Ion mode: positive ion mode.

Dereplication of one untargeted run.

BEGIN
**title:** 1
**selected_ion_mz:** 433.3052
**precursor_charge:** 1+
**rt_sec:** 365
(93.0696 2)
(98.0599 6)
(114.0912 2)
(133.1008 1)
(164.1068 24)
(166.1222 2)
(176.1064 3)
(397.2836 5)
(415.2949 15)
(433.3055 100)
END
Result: The ion is C25H41N2O4+. Estimated probability 1.00.
Fragment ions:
  93.0696 C7H9+
  98.0599 C5H8NO+
  114.0912 C6H12NO+
  164.1068 C10H14NO+
  166.1222 C10H16NO+
  176.1064 C11H14NO+
  397.2836 C25H37N2O2+ (2 H2O lost)
  415.2949 C25H39N2O3+ (H2O lost)
  433.3055 C25H41N2O4+ (precursor)

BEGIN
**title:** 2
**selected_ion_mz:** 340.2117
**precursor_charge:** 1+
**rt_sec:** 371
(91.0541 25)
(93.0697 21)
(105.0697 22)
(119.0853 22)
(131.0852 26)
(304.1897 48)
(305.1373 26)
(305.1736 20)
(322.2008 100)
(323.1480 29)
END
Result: The ion is C18H30NO5+. Estimated probability 0.99.
Fragment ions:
  91.0541 C7H7+
  93.0697 C7H9+
  105.0697 C8H9+
  119.0853 C9H11+
  131.0852 C10H11+
  304.1897 C18H26NO3+ (2 H2O lost)
  305.1736 C18H25O4+ (H2O + NH3 lost)
  322.2008 C18H28NO4+ (H2O lost)

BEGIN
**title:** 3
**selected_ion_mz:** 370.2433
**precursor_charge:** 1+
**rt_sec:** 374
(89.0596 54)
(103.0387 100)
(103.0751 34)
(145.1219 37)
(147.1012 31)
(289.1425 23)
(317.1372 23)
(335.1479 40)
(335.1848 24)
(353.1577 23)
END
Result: Likely formula C16H32O8 ([M+NH4]+, ion C16H36NO8+). Estimated probability 0.98.
Candidates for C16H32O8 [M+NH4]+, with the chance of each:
  CCCCOCCOCCOCCOCCOCCOCC(=O)O: 0.41
  not listed: 0.59
Fragment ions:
  89.0596 C4H9O2+
  103.0387 C4H7O3+
  103.0751 C5H11O2+
  145.1219 C8H17O2+
  147.1012 C7H15O3+
